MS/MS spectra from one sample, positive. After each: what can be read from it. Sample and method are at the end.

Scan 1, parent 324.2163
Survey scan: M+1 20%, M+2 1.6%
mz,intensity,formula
57.071,29,C4H9+
149.023,100,C8H5O3+
150.027,7,
Result: Ion C18H30NO4+, likely [M+NH4]+ of C18H26O4; structure open. RT 325 s. CE 30.

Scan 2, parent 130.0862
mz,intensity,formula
84.045,100,C4H6NO+ (C2H6O lost)
84.081,5,C5H10N+ (CH2O2 lost)
87.004,4,
130.086,4,precursor
Result: Composition C6H12NO2+; not identified further. RT 333 s. CE 30.

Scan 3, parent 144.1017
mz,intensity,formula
70.066,14,C4H8N+ (C3H6O2 lost)
71.050,18,C4H7O+ (C3H7NO lost)
81.034,8,C5H5O+ (C2H9NO lost)
84.045,8,C4H6NO+ (C3H8O lost)
84.960,11,
88.024,8,
98.060,100,C5H8NO+ (C2H6O lost)
98.097,17,C6H12N+ (CH2O2 lost)
99.044,90,C5H7O2+ (C2H7N lost)
102.092,8,C5H12NO+ (C2H2O lost)
120.024,10,
125.023,8,
127.039,21,
144.102,56,precursor
Result: Composition C7H14NO2+; not identified further. RT 357 s. CE 30.

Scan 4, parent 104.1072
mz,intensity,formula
58.066,66,C3H8N+ (C2H6O lost)
60.081,13,C3H10N+ (C2H4O lost)
69.034,2,
86.061,4,
87.044,10,
104.107,100,precursor
Result: Composition C5H14NO+; not identified further. RT 324 s. CE 30.

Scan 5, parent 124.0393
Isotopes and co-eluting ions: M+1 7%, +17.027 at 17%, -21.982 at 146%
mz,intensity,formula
79.018,2,C5H3O+ (CH3NO lost)
79.055,2,
80.050,11,C5H6N+ (CO2 lost)
81.070,2,
82.066,5,
84.045,2,
88.024,2,
95.049,5,
96.045,26,C5H6NO+ (CO lost)
97.029,5,C5H5O2+ (HCN lost)
97.040,2,
107.061,3,
112.039,6,
124.039,100,precursor
Result: Composition C6H6NO2+; not identified further. RT 371 s. CE 30.
Structure candidates for C6H5NO2 [M+H]+, most likely first: 0.30 nicotinic acid, O=C(O)c1cccnc1; 0.70 none of these

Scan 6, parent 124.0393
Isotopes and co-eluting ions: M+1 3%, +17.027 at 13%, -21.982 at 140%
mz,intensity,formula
68.050,2,C4H6N+ (C2O2 lost)
79.055,3,
80.050,13,C5H6N+ (CO2 lost)
81.070,3,
82.066,5,
84.045,2,
95.049,7,
96.045,24,C5H6NO+ (CO lost)
96.081,2,
97.029,6,C5H5O2+ (HCN lost)
97.040,2,
107.061,4,
112.039,5,
124.039,100,precursor
Result: Composition C6H6NO2+; not identified further. RT 323 s. CE 30.
Structure candidates for C6H5NO2 [M+H]+, most likely first: 0.30 nicotinic acid, O=C(O)c1cccnc1; 0.70 none of these

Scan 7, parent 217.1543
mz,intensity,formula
60.082,27,C3H10N+
69.070,10,C5H9+
70.066,3,C4H8N+
72.081,5,C4H10N+
84.081,9,C5H10N+
100.076,8,C5H10NO+
111.117,11,C8H15+
112.076,25,C6H10NO+
146.961,5,
158.081,3,C7H12NO3+ (C3H9N lost)
174.102,3,
194.982,5,
200.127,13,C10H18NO3+ (NH3 lost)
217.154,100,precursor
Result: Composition C10H21N2O3+; not identified further. RT 323 s. CE 30.

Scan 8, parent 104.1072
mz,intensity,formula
58.066,51,C3H8N+ (C2H6O lost)
60.081,12,C3H10N+ (C2H4O lost)
86.060,3,
87.044,7,
104.107,100,precursor
Result: Composition C5H14NO+; not identified further. RT 372 s. CE 30.

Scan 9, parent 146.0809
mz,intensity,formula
71.050,25,C4H7O+ (C2H5NO2 lost)
81.034,17,C5H5O+ (CH7NO2 lost)
82.066,13,C5H8N+ (CH2O2 + H2O lost)
84.081,19,C5H10N+ (CH2O3 lost)
87.044,13,C4H7O2+ (C2H5NO lost)
99.044,100,C5H7O2+ (CH5NO lost)
100.022,11,
100.048,13,
100.076,25,C5H10NO+ (CH2O2 lost)
118.065,43,
127.039,25,
128.071,18,C6H10NO2+ (H2O lost)
128.951,14,
146.081,28,precursor
Result: Composition C6H12NO3+; not identified further. RT 341 s. CE 30.

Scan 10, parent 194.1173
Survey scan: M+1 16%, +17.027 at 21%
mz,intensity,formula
58.066,10,C3H8N+
89.060,4,
120.081,2,C8H10N+ (C3H6O2 lost)
133.028,2,
134.081,6,
135.044,27,C8H7O2+ (C3H9N lost)
141.970,2,
148.075,2,C9H10NO+ (C2H6O lost)
148.112,2,C10H14N+ (CH2O2 lost)
153.041,4,
163.039,2,
170.973,2,
177.054,6,
194.117,100,precursor
Result: Composition C11H16NO2+; not identified further. RT 367 s. CE 30.

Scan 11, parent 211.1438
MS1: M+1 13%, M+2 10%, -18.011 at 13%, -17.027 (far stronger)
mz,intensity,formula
70.066,34,C4H8N+
84.081,16,C5H10N+
86.097,41,C5H12N+
95.086,6,C7H11+
98.060,14,C5H8NO+
120.081,19,C8H10N+ (C3H9NO2 lost)
146.961,12,
153.055,10,
166.087,18,C9H12NO2+ (C2H7N lost)
183.149,11,C10H19N2O+ (CO lost)
193.098,10,
194.080,6,
205.928,10,
211.144,100,precursor
Result: Composition C11H19N2O2+; not identified further. RT 321 s. CE 30.

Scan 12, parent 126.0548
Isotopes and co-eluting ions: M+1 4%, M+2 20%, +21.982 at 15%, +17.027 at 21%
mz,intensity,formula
55.019,9,C3H3O+ (C3H5NO lost)
70.066,10,C4H8N+ (C2O2 lost)
71.050,15,C4H7O+ (C2HNO lost)
80.050,38,C5H6N+ (CH2O2 lost)
81.034,18,C5H5O+ (CH3NO lost)
82.066,17,C5H8N+ (CO2 lost)
84.045,26,C4H6NO+ (C2H2O lost)
84.960,11,
98.060,23,C5H8NO+ (CO lost)
99.044,10,C5H7O2+ (HCN lost)
108.045,87,C6H6NO+ (H2O lost)
109.029,23,C6H5O2+ (NH3 lost)
110.024,22,C5H4NO2+ (CH4 lost)
126.055,100,precursor
Result: Ion C6H8NO2+, likely [M+H]+ of C6H7NO2; structure open. RT 351 s. CE 30.
Structure candidates for C6H7NO2 [M+H]+, most likely first: 0.13 4-Aminocatechol, Nc1ccc(O)c(O)c1; 0.03 3-aminobenzene-1,2-diol, Nc1cccc(O)c1O; 0.03 4-aminobenzene-1,3-diol, Nc1ccc(O)cc1O; 0.81 none of these

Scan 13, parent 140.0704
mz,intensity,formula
56.966,15,
70.066,6,C4H8N+ (C3H2O2 lost)
74.097,7,
94.065,21,C6H8N+ (CH2O2 lost)
95.049,6,C6H7O+ (CH3NO lost)
98.060,6,C5H8NO+ (C2H2O lost)
98.984,53,
100.076,100,
112.040,8,C5H6NO2+ (C2H4 lost)
112.076,11,C6H10NO+ (CO lost)
116.966,31,
116.972,7,
122.060,11,C7H8NO+ (H2O lost)
140.070,40,precursor
Result: Composition C7H10NO2+; not identified further. RT 341 s. CE 30.

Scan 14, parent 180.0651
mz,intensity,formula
56.966,43,
84.081,41,
105.034,48,C7H5O+ (C2H5NO2 lost)
108.045,67,C6H6NO+ (C3H4O2 lost)
111.968,26,
116.002,20,
116.972,19,
129.979,20,
134.060,45,C8H8NO+ (CH2O2 lost)
137.060,100,C8H9O2+ (HNCO lost)
152.070,73,C8H10NO2+ (CO lost)
155.975,20,
162.091,16,
180.065,94,precursor
Result: Composition C9H10NO3+; not identified further. RT 366 s. CE 30.
Structure candidates for C9H9NO3 [M+H]+, most likely first: 0.14 5,6-dihydroxy-3,4-dihydro-2H-isoquinolin-1-one, O=C1NCCc2c1ccc(O)c2O; 0.06 Adrenochrome, CN1CC(O)C2=CC(=O)C(=O)C=C21; 0.06 O=C1NCCc2cc(O)c(O)cc21; 0.74 none of these

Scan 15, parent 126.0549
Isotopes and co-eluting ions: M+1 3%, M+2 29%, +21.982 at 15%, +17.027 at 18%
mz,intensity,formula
55.019,10,C3H3O+ (C3H5NO lost)
70.066,11,C4H8N+ (C2O2 lost)
71.050,16,C4H7O+ (C2HNO lost)
80.050,36,C5H6N+ (CH2O2 lost)
81.034,20,C5H5O+ (CH3NO lost)
82.066,19,C5H8N+ (CO2 lost)
84.045,27,C4H6NO+ (C2H2O lost)
84.960,12,
98.060,21,C5H8NO+ (CO lost)
99.044,10,C5H7O2+ (HCN lost)
108.045,85,C6H6NO+ (H2O lost)
109.029,27,C6H5O2+ (NH3 lost)
110.024,22,C5H4NO2+ (CH4 lost)
126.055,100,precursor
Result: Ion C6H8NO2+, likely [M+H]+ of C6H7NO2; structure open. RT 327 s. CE 30.
Structure candidates for C6H7NO2 [M+H]+, most likely first: 0.13 4-Aminocatechol, Nc1ccc(O)c(O)c1; 0.03 3-aminobenzene-1,2-diol, Nc1cccc(O)c1O; 0.03 4-aminobenzene-1,3-diol, Nc1ccc(O)cc1O; 0.81 none of these

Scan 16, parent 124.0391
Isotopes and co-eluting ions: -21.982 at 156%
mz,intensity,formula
68.050,1,C4H6N+ (C2O2 lost)
79.018,2,C5H3O+ (CH3NO lost)
79.055,3,
80.050,10,C5H6N+ (CO2 lost)
81.070,2,
82.066,5,
84.045,3,
95.049,6,
96.045,25,C5H6NO+ (CO lost)
97.029,5,C5H5O2+ (HCN lost)
97.040,2,
107.060,3,
112.039,6,
124.039,100,precursor
Result: Composition C6H6NO2+; not identified further. RT 347 s. CE 30.
Structure candidates for C6H5NO2 [M+H]+, most likely first: 0.30 nicotinic acid, O=C(O)c1cccnc1; 0.70 none of these

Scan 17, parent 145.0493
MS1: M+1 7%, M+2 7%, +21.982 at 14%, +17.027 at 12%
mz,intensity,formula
70.066,8,
71.050,23,C4H7O+ (C2H2O3 lost)
81.034,9,C5H5O+ (CH2O2 + H2O lost)
84.045,5,
85.029,6,C4H5O2+ (C2H4O2 lost)
98.060,56,
98.097,7,
99.044,100,C5H7O2+ (CH2O2 lost)
100.048,4,
100.076,9,
118.065,10,
121.966,6,
127.039,27,C6H7O3+ (H2O lost)
145.049,17,precursor
Result: Composition C6H9O4+; not identified further. RT 360 s. CE 30.

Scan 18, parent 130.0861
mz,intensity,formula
84.045,100,C4H6NO+ (C2H6O lost)
84.081,5,C5H10N+ (CH2O2 lost)
85.048,3,
87.004,6,
130.086,4,precursor
Result: Composition C6H12NO2+; not identified further. RT 357 s. CE 30.

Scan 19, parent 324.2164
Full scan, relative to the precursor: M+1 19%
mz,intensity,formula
57.071,30,C4H9+
70.066,39,
86.097,5,
127.086,22,
149.023,100,C8H5O3+
167.034,5,C8H7O4+
213.121,12,
Result: Composition C18H30NO4+; not identified further. Likely class: Benzene and substituted derivatives. RT 372 s. CE 30.

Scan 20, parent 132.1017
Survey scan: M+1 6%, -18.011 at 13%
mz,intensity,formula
86.097,100,C5H12N+ (CH2O2 lost)
87.100,4,
132.102,4,precursor
Result: Ion C6H14NO2+, likely [M+H]+ of C6H13NO2; structure open. RT 358 s. CE 30.
Structure candidates for C6H13NO2 [M+H]+, most likely first: 0.30 Isoleucine, CCC(C)C(N)C(=O)O; 0.06 Leucine, CC(C)CC(N)C(=O)O; 0.64 none of these

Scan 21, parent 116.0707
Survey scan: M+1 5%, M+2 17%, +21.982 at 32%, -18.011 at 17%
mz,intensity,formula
59.050,3,
70.066,100,C4H8N+ (CH2O2 lost)
72.045,10,C3H6NO+ (C2H4O lost)
87.044,4,C4H7O2+ (CH3N lost)
116.071,35,precursor
Result: Composition C5H10NO2+; not identified further. Likely class: Carboxylic acids and derivatives. May be an in-source fragment. RT 363 s. CE 30.

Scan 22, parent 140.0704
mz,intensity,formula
56.966,13,
70.066,5,C4H8N+ (C3H2O2 lost)
74.097,5,
94.065,14,C6H8N+ (CH2O2 lost)
98.061,4,
98.984,41,
100.076,100,
112.040,5,C5H6NO2+ (C2H4 lost)
112.076,7,C6H10NO+ (CO lost)
116.966,17,
116.972,5,
122.060,6,C7H8NO+ (H2O lost)
138.055,4,
140.070,26,precursor
Result: Composition C7H10NO2+; not identified further. RT 368 s. CE 30.

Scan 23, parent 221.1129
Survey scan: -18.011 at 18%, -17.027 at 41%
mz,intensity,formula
58.066,11,C3H8N+
60.081,10,C3H10N+
72.045,7,C3H6NO+
102.055,7,C4H8NO2+
104.107,94,C5H14NO+
116.071,5,C5H10NO2+
119.050,5,
132.065,6,C5H10NO3+ (C3H7NO2 lost)
144.065,10,C6H10NO3+ (C2H7NO2 lost)
162.076,29,C6H12NO4+ (C2H5NO lost)
163.039,30,
178.123,8,
203.103,100,C8H15N2O4+ (H2O lost)
204.105,5,
Result: Ion C8H17N2O5+, likely [M+H]+ of C8H16N2O5; structure open. RT 335 s. CE 30.
Structure candidates for C8H16N2O5 [M+H]+, most likely first: 0.08 5-amino-2-(2,3-dihydroxypropylamino)-5-oxopentanoic acid, NC(=O)CCC(NCC(O)CO)C(=O)O; 0.06 CC(NC(CCC(N)=O)C(=O)O)C(O)O; 0.86 none of these

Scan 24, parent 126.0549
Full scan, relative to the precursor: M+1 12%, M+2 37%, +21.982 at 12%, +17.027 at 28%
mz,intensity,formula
55.019,10,C3H3O+ (C3H5NO lost)
70.066,9,C4H8N+ (C2O2 lost)
71.050,10,C4H7O+ (C2HNO lost)
80.050,32,C5H6N+ (CH2O2 lost)
81.034,16,C5H5O+ (CH3NO lost)
82.066,16,C5H8N+ (CO2 lost)
84.045,23,C4H6NO+ (C2H2O lost)
84.960,8,
98.060,20,C5H8NO+ (CO lost)
99.044,8,C5H7O2+ (HCN lost)
108.045,76,C6H6NO+ (H2O lost)
109.029,19,C6H5O2+ (NH3 lost)
110.024,20,C5H4NO2+ (CH4 lost)
126.055,100,precursor
Result: Composition C6H8NO2+; not identified further. RT 376 s. CE 30.

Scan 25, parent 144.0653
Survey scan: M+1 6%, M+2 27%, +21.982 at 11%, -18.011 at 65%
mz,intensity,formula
70.066,12,C4H8N+ (C2H2O3 lost)
71.050,19,C4H7O+ (C2H3NO2 lost)
81.034,7,C5H5O+ (CH5NO2 lost)
84.045,7,C4H6NO+ (C2H4O2 lost)
84.960,17,
85.029,6,C4H5O2+ (C2H5NO lost)
98.060,100,C5H8NO+ (CH2O2 lost)
98.097,16,
99.044,92,C5H7O2+ (CH3NO lost)
120.024,12,
125.023,13,
126.055,7,C6H8NO2+ (H2O lost)
127.039,21,C6H7O3+ (NH3 lost)
144.065,34,precursor
Result: Composition C6H10NO3+; not identified further. RT 323 s. CE 30.

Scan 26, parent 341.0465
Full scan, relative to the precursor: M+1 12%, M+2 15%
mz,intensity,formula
70.066,6,C4H8N+
74.007,15,C2H4NS+
120.012,6,C3H6NO2S+
120.081,9,C8H10N+
146.027,10,C5H8NO2S+
148.006,14,C4H6NO3S+
177.999,6,
192.032,100,C6H10NO4S+
193.036,5,
194.049,5,C6H12NO4S+
223.021,5,C6H11N2O3S2+
278.102,7,
301.142,6,
306.099,5,
Result: Ion C10H17N2O7S2+, likely [M+H]+ of C10H16N2O7S2; structure open. RT 368 s. CE 30.
Structure candidates for C10H16N2O7S2 [M+H]+, most likely first: 0.12 CC(O)C(=O)NC(CSSCC(NC=O)C(=O)O)C(=O)O (in silico); 0.88 none of these

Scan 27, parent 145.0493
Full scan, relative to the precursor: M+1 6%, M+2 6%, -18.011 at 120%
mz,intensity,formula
70.066,7,
71.050,24,C4H7O+ (C2H2O3 lost)
81.034,9,C5H5O+ (CH2O2 + H2O lost)
84.960,5,
85.029,8,C4H5O2+ (C2H4O2 lost)
98.060,51,
98.097,8,
99.044,100,C5H7O2+ (CH2O2 lost)
100.076,8,
118.065,9,
121.966,6,
127.039,26,C6H7O3+ (H2O lost)
128.071,4,
145.049,20,precursor
Result: Composition C6H9O4+; not identified further. RT 336 s. CE 30.

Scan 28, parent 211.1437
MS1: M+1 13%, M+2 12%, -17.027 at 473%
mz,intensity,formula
70.066,28,C4H8N+
81.034,5,C5H5O+
84.081,5,C5H10N+
86.097,49,C5H12N+
109.101,6,C8H13+
116.071,35,C5H10NO2+ (C6H9N lost)
119.086,5,C9H11+ (C2H8N2O2 lost)
121.032,6,
128.951,14,
146.961,25,
183.149,12,C10H19N2O+ (CO lost)
184.097,12,
193.098,5,
211.144,100,precursor
Result: Ion C11H19N2O2+, likely [M+H]+ of C11H18N2O2; structure open. RT 368 s. CE 30.
Structure candidates, most likely first: 0.10 Cyclo(proline-leucine), CC(C)CC1NC(=O)C2CCCN2C1=O as [M+H]+; 0.05 H-Ile-Pro-OH, CCC(C)C(N)C(=O)N1CCCC1C(=O)O as [M+H-H2O]+; 0.85 none of these

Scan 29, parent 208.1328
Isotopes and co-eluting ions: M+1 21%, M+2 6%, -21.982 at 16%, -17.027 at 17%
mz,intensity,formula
58.066,12,C3H8N+
60.081,9,C3H10N+
84.960,44,
102.970,10,
120.081,99,C8H10N+ (C4H8O2 lost)
120.981,8,
121.084,13,
137.046,9,
143.997,17,
149.060,95,C9H9O2+ (C3H9N lost)
150.063,7,
166.086,27,C9H12NO2+ (C3H6 lost)
184.969,13,
208.133,100,precursor
Result: Composition C12H18NO2+; not identified further. RT 355 s. CE 30.

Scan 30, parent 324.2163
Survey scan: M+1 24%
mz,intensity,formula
57.071,27,C4H9+
70.066,6,
84.081,3,
149.023,100,C8H5O3+
150.027,3,
Result: Ion C18H30NO4+, likely [M+NH4]+ of C18H26O4; structure open. RT 349 s. CE 30.

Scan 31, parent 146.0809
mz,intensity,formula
55.055,12,C4H7+ (C2H5NO3 lost)
71.050,30,C4H7O+ (C2H5NO2 lost)
81.034,16,C5H5O+ (CH7NO2 lost)
82.066,13,C5H8N+ (CH2O2 + H2O lost)
84.081,21,C5H10N+ (CH2O3 lost)
99.044,100,C5H7O2+ (CH5NO lost)
100.022,11,
100.047,14,
100.076,29,C5H10NO+ (CH2O2 lost)
118.065,49,
127.039,27,
128.071,20,C6H10NO2+ (H2O lost)
130.086,13,
146.081,28,precursor
Result: Composition C6H12NO3+; not identified further. RT 369 s. CE 30.

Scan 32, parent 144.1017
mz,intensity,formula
70.066,14,C4H8N+ (C3H6O2 lost)
71.050,22,C4H7O+ (C3H7NO lost)
79.018,9,C5H3O+ (C2H11NO lost)
84.960,14,
85.029,9,C4H5O2+ (C3H9N lost)
88.024,8,
98.060,100,C5H8NO+ (C2H6O lost)
98.097,15,C6H12N+ (CH2O2 lost)
99.044,97,C5H7O2+ (C2H7N lost)
120.024,8,
125.023,8,
126.055,7,
127.039,25,
144.102,58,precursor
Result: Composition C7H14NO2+; not identified further. RT 332 s. CE 30.

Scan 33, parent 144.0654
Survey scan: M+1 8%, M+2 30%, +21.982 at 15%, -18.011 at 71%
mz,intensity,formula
70.066,14,C4H8N+ (C2H2O3 lost)
71.050,16,C4H7O+ (C2H3NO2 lost)
84.045,7,C4H6NO+ (C2H4O2 lost)
84.960,9,
98.060,100,C5H8NO+ (CH2O2 lost)
98.097,16,
99.044,81,C5H7O2+ (CH3NO lost)
102.055,7,C4H8NO2+ (C2H2O lost)
102.092,7,
120.024,19,
125.023,13,
126.055,7,C6H8NO2+ (H2O lost)
127.039,18,C6H7O3+ (NH3 lost)
144.065,38,precursor
Result: Composition C6H10NO3+; not identified further. RT 371 s. CE 30.

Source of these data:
Organism or sample type: Mus musculus
MS platform: Thermo Q Exactive Orbitrap
Strain: C57BL/6
Time: day 21 after surgery
Treatment: unilateral ischemia-reperfusion (UIR)
Material: kidney
Method: positive mode
Title: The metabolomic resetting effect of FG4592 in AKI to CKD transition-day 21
